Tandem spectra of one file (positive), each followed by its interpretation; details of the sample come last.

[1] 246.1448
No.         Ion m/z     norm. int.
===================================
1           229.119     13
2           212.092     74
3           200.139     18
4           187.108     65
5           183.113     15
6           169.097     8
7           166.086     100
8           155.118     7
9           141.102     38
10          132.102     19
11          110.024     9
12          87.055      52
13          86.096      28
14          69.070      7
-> Ion C10H20N3O4+, likely [M+H]+ of C10H19N3O4; structure open. Class: Carboxylic acids and derivatives. (p = 0.98). It comes off at 144 s.
Fragment ions: 229.119: C10H17N2O4+ (loss of NH3); 200.139: C9H18N3O2+ (loss of CH2O2); 187.108: C8H15N2O3+ (loss of C2H5NO); 183.113: C9H15N2O2+ (loss of CH5NO2); 169.097: C8H13N2O2+ (loss of C2H7NO2); 166.086: C9H12NO2+ (loss of CH8N2O2); 155.118: C8H15N2O+ (loss of C2H5NO3); 141.102: C7H13N2O+ (loss of C3H7NO3); 132.102: C6H14NO2+ (loss of C4H6N2O2); 110.024: C5H4NO2+ (loss of C5H16N2O2); 87.055: C3H7N2O+ (loss of C7H13NO3); 86.096: C5H12N+ (loss of C5H8N2O4); 69.070: C5H9+ (loss of C5H11N3O4)
Ranked candidates for C10H19N3O4 [M+H]+: Asparaginyl-Isoleucine, CCC(C)C(NC(=O)C(N)CC(N)=O)C(=O)O, p=18%; Asn-Leu, CC(C)CC(NC(=O)C(N)CC(N)=O)C(=O)O, p=4%; none of these, p=78%

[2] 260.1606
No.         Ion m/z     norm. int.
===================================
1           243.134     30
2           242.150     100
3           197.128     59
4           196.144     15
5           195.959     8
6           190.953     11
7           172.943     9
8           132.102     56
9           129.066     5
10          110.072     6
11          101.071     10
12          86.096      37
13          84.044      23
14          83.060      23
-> Ion C11H22N3O4+, likely [M+H]+ of C11H21N3O4; structure open. Class: Carboxylic acids and derivatives. (p = 0.97). It comes off at 148 s.
Fragment ions: 243.134: C11H19N2O4+ (loss of NH3); 242.150: C11H20N3O3+ (loss of H2O); 197.128: C10H17N2O2+ (loss of CH5NO2); 196.144: C10H18N3O+ (loss of CH2O2 + H2O); 132.102: C6H14NO2+ (loss of C5H8N2O2); 129.066: C5H9N2O2+ (loss of C6H13NO2); 110.072: C5H8N3+ (loss of C6H14O4); 101.071: C4H9N2O+ (loss of C7H13NO3); 86.096: C5H12N+ (loss of C6H10N2O4); 84.044: C4H6NO+ (loss of C7H16N2O3); 83.060: C4H7N2+ (loss of C7H15NO4)
Ranked candidates for C11H21N3O4 [M+H]+: Gln-Ile, CCC(C)C(NC(=O)C(N)CCC(N)=O)C(=O)O, p=10%; Gln-Leu, CC(C)CC(NC(=O)C(N)CCC(N)=O)C(=O)O, p=6%; none of these, p=84%

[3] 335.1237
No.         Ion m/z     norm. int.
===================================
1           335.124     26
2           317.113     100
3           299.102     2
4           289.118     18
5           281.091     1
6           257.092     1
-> Ion C16H19N2O6+, likely [M+H]+ of C16H18N2O6; structure open. (p = 0.84). It comes off at 156 s.
Fragment ions: 335.124: C16H19N2O6+ precursor; 317.113: C16H17N2O5+ (loss of H2O); 289.118: C15H17N2O4+ (loss of CH2O2)

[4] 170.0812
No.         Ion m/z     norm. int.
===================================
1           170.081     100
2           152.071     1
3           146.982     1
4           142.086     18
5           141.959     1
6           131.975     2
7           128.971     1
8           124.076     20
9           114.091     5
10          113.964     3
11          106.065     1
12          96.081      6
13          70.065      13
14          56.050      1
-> The ion is C8H12NO3+. (p = 1.00). It comes off at 159 s.
Fragment ions: 170.081: C8H12NO3+ precursor; 152.071: C8H10NO2+ (loss of H2O); 142.086: C7H12NO2+ (loss of CO); 124.076: C7H10NO+ (loss of CH2O2); 114.091: C6H12NO+ (loss of C2O2); 106.065: C7H8N+ (loss of CH2O2 + H2O); 96.081: C6H10N+ (loss of C2H2O3); 70.065: C4H8N+ (loss of C4H4O3)
Ranked candidates for C8H11NO3 [M+H]+: CC1OC(=O)C2CCCN2C1=O, p=13%; none of these, p=87%

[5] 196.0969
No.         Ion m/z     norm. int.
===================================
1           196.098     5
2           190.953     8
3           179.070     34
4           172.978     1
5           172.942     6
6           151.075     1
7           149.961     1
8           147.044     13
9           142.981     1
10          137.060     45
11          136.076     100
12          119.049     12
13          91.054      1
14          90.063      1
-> Neutral formula C10H13NO3 ([M+H]+); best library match Tyrosine methyl ester, SMILES COC(=O)C(N)Cc1ccc(O)cc1. (Organic acids and derivatives > Carboxylic acids and derivatives). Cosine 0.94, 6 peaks. It comes off at 160 s.
Fragment ions: 196.098: C10H14NO3+ precursor; 179.070: C10H11O3+ (loss of NH3); 151.075: C9H11O2+ (loss of CH3NO); 147.044: C9H7O2+ (loss of CH7NO); 137.060: C8H9O2+ (loss of C2H5NO); 136.076: C8H10NO+ tyrosine immonium; 119.049: C8H7O+ (loss of C2H7NO2); 91.054: C7H7+ benzyl/tropylium

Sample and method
Species: Arabidopsis thaliana
Acquired on: Q Exactive
Sample metadata: genotype: tt4-2 mutant expressing kava CHS
Project: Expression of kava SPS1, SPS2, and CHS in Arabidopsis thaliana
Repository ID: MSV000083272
